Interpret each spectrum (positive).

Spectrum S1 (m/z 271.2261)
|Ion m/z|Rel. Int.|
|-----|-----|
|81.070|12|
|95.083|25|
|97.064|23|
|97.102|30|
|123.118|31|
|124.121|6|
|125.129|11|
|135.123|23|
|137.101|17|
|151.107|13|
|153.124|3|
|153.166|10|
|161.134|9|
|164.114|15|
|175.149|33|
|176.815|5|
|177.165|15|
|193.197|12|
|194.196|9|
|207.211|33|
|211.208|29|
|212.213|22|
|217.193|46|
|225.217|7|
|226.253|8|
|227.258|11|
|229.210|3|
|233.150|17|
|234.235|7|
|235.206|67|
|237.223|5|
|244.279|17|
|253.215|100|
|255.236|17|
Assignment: Composition C16H31O3+; not identified further. tR 379 s.
Assigned peaks: m/z 81.070 C6H9+; m/z 97.064 C6H9O+; m/z 97.102 C7H13+; m/z 123.118 C9H15+; m/z 175.149 C13H19+ (loss of C3H12O3); m/z 177.165 C13H21+ (loss of C3H10O3); m/z 207.211 C15H27+ (loss of CH2O2 + H2O); m/z 217.193 C16H25+ (loss of 3 H2O); m/z 235.206 C16H27O+ (loss of 2 H2O); m/z 253.215 C16H29O2+ (loss of H2O)

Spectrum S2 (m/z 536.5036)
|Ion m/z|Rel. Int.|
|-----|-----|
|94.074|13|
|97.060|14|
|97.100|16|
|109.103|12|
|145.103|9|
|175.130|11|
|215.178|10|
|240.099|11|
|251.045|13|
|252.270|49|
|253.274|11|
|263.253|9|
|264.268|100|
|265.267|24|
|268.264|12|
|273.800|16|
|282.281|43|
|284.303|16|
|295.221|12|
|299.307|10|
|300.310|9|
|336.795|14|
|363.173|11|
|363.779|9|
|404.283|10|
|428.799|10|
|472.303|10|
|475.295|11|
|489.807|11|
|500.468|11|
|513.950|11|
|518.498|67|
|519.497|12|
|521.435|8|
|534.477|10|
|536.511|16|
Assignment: Head-group and chain ions give ceramide: Cer 18:1;O2/16:1, C34H65NO3, [M+H]+. tR 572 s.
Assigned peaks: m/z 97.100 C7H13+; m/z 215.178 C16H23+; m/z 252.270 C17H34N+; m/z 264.268 C18H34N+; m/z 268.264 C17H34NO+; m/z 282.281 C18H36NO+

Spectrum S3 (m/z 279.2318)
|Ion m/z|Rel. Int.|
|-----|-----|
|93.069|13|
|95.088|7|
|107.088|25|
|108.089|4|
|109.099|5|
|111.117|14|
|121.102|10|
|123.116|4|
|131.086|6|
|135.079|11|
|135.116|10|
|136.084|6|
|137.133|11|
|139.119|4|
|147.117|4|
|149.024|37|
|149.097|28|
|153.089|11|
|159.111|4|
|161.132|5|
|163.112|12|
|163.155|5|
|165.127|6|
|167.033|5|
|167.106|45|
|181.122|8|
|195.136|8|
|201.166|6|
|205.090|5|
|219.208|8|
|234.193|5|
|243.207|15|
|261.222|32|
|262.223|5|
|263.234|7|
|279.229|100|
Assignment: Composition C18H31O2+; not identified further. Class: Fatty Acyls. tR 382 s.
Assigned peaks: m/z 93.069 C7H9+; m/z 111.117 C8H15+; m/z 121.102 C9H13+; m/z 123.116 C9H15+; m/z 131.086 C10H11+; m/z 135.116 C10H15+; m/z 137.133 C10H17+; m/z 147.117 C11H15+; m/z 149.097 C10H13O+; m/z 161.132 C12H17+; m/z 163.112 C11H15O+; m/z 165.127 C11H17O+; m/z 167.106 C10H15O2+; m/z 181.122 C11H17O2+ (loss of C7H14); m/z 195.136 C12H19O2+ (loss of C6H12); m/z 261.222 C18H29O+ (loss of H2O); m/z 279.229 C18H31O2+ precursor

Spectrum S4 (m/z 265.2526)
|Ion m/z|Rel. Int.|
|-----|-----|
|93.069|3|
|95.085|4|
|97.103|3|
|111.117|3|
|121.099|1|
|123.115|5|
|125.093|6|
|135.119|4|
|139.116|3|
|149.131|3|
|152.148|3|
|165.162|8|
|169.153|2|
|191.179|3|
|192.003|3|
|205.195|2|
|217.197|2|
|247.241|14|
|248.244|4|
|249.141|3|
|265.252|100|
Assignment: Composition C18H33O+; not identified further. tR 467 s.
Assigned peaks: m/z 93.069 C7H9+; m/z 95.085 C7H11+; m/z 111.117 C8H15+; m/z 123.115 C9H15+; m/z 149.131 C11H17+; m/z 165.162 C12H21+; m/z 191.179 C14H23+ (loss of C4H10O); m/z 205.195 C15H25+ (loss of C3H8O); m/z 247.241 C18H31+ (loss of H2O); m/z 265.252 C18H33O+ precursor

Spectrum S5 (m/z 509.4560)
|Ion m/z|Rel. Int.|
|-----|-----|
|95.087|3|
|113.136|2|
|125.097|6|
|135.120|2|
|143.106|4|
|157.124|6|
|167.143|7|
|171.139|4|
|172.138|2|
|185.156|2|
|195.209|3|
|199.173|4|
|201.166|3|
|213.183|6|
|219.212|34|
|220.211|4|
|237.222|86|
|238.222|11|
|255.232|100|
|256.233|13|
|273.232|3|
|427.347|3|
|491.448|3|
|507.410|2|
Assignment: Composition C32H61O4+; not identified further. tR 433 s.
Assigned peaks: m/z 125.097 C8H13O+; m/z 167.143 C11H19O+; m/z 213.183 C13H25O2+; m/z 219.212 C16H27+; m/z 237.222 C16H29O+; m/z 255.232 C16H31O2+

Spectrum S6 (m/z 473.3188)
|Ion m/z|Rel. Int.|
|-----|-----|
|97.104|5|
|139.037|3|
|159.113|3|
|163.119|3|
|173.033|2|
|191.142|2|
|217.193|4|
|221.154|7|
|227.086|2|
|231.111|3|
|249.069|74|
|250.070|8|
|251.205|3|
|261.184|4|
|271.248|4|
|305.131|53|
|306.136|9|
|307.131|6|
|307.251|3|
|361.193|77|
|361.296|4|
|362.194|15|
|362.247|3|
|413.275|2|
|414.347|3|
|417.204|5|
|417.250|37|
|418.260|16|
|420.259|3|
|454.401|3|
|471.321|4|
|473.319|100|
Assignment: Likely formula C29H45O3P ([M+H]+, ion C29H46O3P+). tR 508 s.
Assigned peaks: m/z 217.193 C16H25+; m/z 305.131 C17H22O3P+; m/z 361.193 C21H30O3P+; m/z 473.319 C29H46O3P+ precursor
Chance of each structure for C29H45O3P [M+H]+: CC(C)(C)c1ccc(OP(C)(=O)Oc2ccc(C(C)(C)C)cc2C(C)(C)C)c(C(C)(C)C)c1 (0.25); bis(2,4-ditert-butylphenyl) methyl phosphite, COP(Oc1ccc(C(C)(C)C)cc1C(C)(C)C)Oc1ccc(C(C)(C)C)cc1C(C)(C)C (0.14); Cc1cc(C(C)(C)C)c(OP(O)Oc2ccc(C(C)(C)C)cc2C(C)(C)C)c(C(C)(C)C)c1 (0.11); something else (0.50)

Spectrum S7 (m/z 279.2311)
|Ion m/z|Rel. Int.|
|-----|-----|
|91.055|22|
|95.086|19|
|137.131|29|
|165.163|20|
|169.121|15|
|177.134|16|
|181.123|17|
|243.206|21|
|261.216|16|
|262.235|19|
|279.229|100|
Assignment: Composition C18H31O2+; not identified further. tR 426 s.
Assigned peaks: m/z 91.055 C7H7+; m/z 95.086 C7H11+; m/z 137.131 C10H17+; m/z 165.163 C12H21+; m/z 169.121 C10H17O2+; m/z 181.123 C11H17O2+ (loss of C7H14); m/z 279.229 C18H31O2+ precursor

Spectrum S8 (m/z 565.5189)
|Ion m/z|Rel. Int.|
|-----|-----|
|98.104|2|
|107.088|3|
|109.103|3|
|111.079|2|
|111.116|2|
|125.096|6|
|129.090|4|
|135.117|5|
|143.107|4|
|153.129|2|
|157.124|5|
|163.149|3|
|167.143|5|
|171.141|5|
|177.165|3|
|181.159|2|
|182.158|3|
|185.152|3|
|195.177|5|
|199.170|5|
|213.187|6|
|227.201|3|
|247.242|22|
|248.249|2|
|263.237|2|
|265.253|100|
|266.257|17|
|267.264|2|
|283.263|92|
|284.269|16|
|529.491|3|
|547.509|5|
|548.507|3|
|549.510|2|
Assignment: Composition C36H69O4+; not identified further. Class: Fatty Acyls. tR 467 s.
Assigned peaks: m/z 125.096 C8H13O+; m/z 135.117 C10H15+; m/z 143.107 C8H15O2+; m/z 167.143 C11H19O+; m/z 199.170 C12H23O2+; m/z 247.242 C18H31+; m/z 265.253 C18H33O+; m/z 283.263 C18H35O2+; m/z 547.509 C36H67O3+ (loss of H2O)

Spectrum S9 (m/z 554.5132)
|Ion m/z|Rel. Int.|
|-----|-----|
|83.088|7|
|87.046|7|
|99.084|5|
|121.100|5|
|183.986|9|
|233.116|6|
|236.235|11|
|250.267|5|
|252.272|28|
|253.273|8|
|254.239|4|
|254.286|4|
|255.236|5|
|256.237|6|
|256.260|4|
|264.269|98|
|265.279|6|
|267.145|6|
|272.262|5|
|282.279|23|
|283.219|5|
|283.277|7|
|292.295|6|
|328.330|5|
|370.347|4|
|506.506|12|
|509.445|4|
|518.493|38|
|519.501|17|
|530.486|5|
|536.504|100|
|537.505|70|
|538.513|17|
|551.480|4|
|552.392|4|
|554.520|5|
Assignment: Likely formula C34H67NO4 ([M+H]+, ion C34H68NO4+). tR 574 s.
Assigned peaks: m/z 121.100 C9H13+; m/z 236.235 C16H30N+; m/z 264.269 C18H34N+; m/z 282.279 C18H36NO+; m/z 518.493 C34H64NO2+ (loss of 2 H2O); m/z 536.504 C34H66NO3+ (loss of H2O)

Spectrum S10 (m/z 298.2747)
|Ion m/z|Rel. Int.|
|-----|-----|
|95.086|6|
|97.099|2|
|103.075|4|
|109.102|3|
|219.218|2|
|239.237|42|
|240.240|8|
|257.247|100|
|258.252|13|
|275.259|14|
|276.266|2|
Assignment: Composition C18H36NO2+; not identified further. tR 460 s.
Assigned peaks: m/z 95.086 C7H11+; m/z 103.075 C5H11O2+; m/z 239.237 C16H31O+ (loss of C2H5NO); m/z 257.247 C16H33O2+ (loss of C2H3N)

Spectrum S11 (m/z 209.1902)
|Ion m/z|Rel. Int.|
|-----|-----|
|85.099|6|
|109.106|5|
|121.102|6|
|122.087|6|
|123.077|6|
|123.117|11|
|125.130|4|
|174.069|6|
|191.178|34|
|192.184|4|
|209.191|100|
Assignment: Composition C14H25O+; not identified further. May be an in-source fragment. tR 392 s.
Assigned peaks: m/z 121.102 C9H13+ (loss of C5H12O); m/z 123.117 C9H15+ (loss of C5H10O); m/z 191.178 C14H23+ (loss of H2O); m/z 209.191 C14H25O+ precursor

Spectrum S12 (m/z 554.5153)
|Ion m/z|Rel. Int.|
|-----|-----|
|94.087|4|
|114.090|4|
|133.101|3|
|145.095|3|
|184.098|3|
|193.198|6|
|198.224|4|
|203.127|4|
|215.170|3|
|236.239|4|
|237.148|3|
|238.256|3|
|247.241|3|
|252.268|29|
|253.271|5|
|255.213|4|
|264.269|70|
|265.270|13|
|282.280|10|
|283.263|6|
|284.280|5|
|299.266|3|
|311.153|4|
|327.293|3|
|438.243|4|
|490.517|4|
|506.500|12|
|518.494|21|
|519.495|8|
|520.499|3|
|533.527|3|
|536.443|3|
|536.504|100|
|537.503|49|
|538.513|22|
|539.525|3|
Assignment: Likely formula C34H67NO4 ([M+H]+, ion C34H68NO4+). tR 573 s.
Assigned peaks: m/z 203.127 C10H19O4+; m/z 252.268 C17H34N+; m/z 264.269 C18H34N+; m/z 282.280 C18H36NO+; m/z 283.263 C18H35O2+; m/z 518.494 C34H64NO2+ (loss of 2 H2O); m/z 536.504 C34H66NO3+ (loss of H2O)

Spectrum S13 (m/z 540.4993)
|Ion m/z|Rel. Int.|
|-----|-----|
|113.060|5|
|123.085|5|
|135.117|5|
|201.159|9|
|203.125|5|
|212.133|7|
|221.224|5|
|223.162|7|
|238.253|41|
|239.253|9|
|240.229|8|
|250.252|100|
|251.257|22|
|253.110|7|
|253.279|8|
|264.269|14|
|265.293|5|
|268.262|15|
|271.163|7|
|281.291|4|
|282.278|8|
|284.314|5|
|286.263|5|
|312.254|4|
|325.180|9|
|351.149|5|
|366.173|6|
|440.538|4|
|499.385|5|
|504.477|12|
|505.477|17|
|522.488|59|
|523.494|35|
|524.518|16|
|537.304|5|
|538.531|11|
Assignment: Composition C33H66NO4+; not identified further. tR 556 s.
Assigned peaks: m/z 113.060 C6H9O2+; m/z 135.117 C10H15+; m/z 221.224 C16H29+; m/z 238.253 C16H32N+; m/z 250.252 C17H32N+; m/z 264.269 C18H34N+; m/z 268.262 C17H34NO+; m/z 282.278 C18H36NO+; m/z 504.477 C33H62NO2+ (loss of 2 H2O); m/z 522.488 C33H64NO3+ (loss of H2O)

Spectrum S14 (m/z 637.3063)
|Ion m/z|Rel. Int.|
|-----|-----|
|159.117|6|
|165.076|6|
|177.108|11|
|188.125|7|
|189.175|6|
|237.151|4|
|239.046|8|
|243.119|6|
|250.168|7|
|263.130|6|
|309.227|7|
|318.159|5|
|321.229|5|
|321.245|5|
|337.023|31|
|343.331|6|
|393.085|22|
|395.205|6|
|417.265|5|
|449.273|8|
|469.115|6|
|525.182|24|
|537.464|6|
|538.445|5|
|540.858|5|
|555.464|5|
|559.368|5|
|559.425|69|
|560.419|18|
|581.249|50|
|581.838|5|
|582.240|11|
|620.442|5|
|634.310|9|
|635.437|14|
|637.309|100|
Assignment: No annotation. tR 453 s.

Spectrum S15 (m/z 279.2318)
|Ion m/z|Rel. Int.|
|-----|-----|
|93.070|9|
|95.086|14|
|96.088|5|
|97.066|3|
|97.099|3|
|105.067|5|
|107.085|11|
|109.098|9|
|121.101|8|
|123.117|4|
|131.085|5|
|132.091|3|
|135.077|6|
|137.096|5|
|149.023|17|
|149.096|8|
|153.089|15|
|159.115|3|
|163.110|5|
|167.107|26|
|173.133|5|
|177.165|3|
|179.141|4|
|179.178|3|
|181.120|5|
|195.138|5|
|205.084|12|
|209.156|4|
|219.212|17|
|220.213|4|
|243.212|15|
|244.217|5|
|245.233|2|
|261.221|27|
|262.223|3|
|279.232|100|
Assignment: Composition C18H31O2+; not identified further. tR 380 s.
Assigned peaks: m/z 93.070 C7H9+; m/z 95.086 C7H11+; m/z 97.066 C6H9O+; m/z 107.085 C8H11+; m/z 121.101 C9H13+; m/z 123.117 C9H15+; m/z 131.085 C10H11+; m/z 137.096 C9H13O+; m/z 149.096 C10H13O+; m/z 163.110 C11H15O+; m/z 167.107 C10H15O2+; m/z 177.165 C13H21+; m/z 179.178 C13H23+; m/z 195.138 C12H19O2+ (loss of C6H12); m/z 219.212 C16H27+ (loss of C2H4O2); m/z 243.212 C18H27+ (loss of 2 H2O); m/z 261.221 C18H29O+ (loss of H2O); m/z 279.232 C18H31O2+ precursor

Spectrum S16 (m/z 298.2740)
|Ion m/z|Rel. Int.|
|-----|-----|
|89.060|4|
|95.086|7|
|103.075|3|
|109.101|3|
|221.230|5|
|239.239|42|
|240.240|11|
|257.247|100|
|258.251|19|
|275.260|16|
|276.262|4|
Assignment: Composition C18H36NO2+; not identified further. tR 458 s.
Assigned peaks: m/z 95.086 C7H11+; m/z 239.239 C16H31O+ (loss of C2H5NO); m/z 257.247 C16H33O2+ (loss of C2H3N)

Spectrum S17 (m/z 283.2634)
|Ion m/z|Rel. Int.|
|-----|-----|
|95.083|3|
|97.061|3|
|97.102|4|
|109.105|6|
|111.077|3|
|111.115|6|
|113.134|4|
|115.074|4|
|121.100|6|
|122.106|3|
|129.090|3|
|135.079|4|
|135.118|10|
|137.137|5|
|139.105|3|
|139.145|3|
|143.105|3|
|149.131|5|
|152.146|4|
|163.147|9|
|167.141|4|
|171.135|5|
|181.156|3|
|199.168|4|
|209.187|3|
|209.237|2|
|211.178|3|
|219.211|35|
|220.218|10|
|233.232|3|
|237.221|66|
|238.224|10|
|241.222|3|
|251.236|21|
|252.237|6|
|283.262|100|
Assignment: Composition C18H35O2+; not identified further. Class: Fatty Acyls. tR 501 s.
Assigned peaks: m/z 97.102 C7H13+; m/z 115.074 C6H11O2+; m/z 121.100 C9H13+; m/z 129.090 C7H13O2+; m/z 149.131 C11H17+; m/z 199.168 C12H23O2+ (loss of C6H12); m/z 219.211 C16H27+ (loss of C2H8O2); m/z 237.221 C16H29O+ (loss of C2H6O); m/z 251.236 C17H31O+ (loss of CH4O); m/z 283.262 C18H35O2+ precursor

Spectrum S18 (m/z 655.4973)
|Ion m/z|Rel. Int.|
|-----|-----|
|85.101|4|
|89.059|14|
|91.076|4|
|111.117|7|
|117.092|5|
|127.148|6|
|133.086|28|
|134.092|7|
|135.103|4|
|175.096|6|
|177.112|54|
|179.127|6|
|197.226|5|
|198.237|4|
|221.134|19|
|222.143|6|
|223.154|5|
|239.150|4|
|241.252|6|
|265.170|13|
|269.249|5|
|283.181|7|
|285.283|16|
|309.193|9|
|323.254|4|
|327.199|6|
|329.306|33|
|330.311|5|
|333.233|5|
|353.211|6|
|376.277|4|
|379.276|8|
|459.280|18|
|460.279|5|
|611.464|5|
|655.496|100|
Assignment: Likely formula C34H70O11 ([M+H]+, ion C34H71O11+). tR 436 s.
Assigned peaks: m/z 85.101 C6H13+; m/z 89.059 C4H9O2+; m/z 91.076 C4H11O2+; m/z 111.117 C8H15+; m/z 117.092 C6H13O2+; m/z 127.148 C9H19+; m/z 133.086 C6H13O3+; m/z 175.096 C8H15O4+; m/z 177.112 C8H17O4+; m/z 179.127 C8H19O4+; m/z 197.226 C14H29+; m/z 223.154 C10H23O5+; m/z 239.150 C10H23O6+; m/z 241.252 C16H33O+; m/z 269.249 C17H33O2+; m/z 309.193 C14H29O7+; m/z 327.199 C14H31O8+; m/z 329.306 C20H41O3+; m/z 459.280 C20H43O11+; m/z 655.496 C34H71O11+ precursor
Chance of each structure for C34H70O11 [M+H]+: CCCCCCCCCCCCCCOCCOCCOCCOCCOCCOCCOCCOCCOCCOCCO (0.47); something else (0.53)

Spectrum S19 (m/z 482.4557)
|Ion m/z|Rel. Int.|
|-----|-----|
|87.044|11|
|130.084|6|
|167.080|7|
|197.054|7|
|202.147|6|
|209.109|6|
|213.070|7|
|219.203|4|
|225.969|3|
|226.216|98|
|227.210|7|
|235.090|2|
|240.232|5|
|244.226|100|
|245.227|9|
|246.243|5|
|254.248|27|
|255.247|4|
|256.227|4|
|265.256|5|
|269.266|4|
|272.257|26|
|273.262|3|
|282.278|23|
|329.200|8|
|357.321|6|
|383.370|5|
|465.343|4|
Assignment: Likely formula C30H59NO3 ([M+H]+, ion C30H60NO3+). tR 580 s.
Assigned peaks: m/z 87.044 C4H7O2+; m/z 226.216 C14H28NO+; m/z 240.232 C15H30NO+; m/z 244.226 C14H30NO2+; m/z 245.227 C18H29+; m/z 246.243 C14H32NO2+; m/z 254.248 C16H32NO+; m/z 256.227 C15H30NO2+; m/z 272.257 C16H34NO2+; m/z 282.278 C18H36NO+
Chance of each structure for C30H59NO3 [M+H]+: CCCCCCCCCCCCCCCC(=O)OCCNC(=O)CCCCCCCCCCC (in silico) (0.16); something else (0.84)

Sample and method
Organism or sample type: Homo sapiens
MS platform: maXis
Preparation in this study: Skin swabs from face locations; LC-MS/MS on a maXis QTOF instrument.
Material: facial skin swab
Time: day 14, 0 hours after use
Treatment: Colgate facial cleanser
Study: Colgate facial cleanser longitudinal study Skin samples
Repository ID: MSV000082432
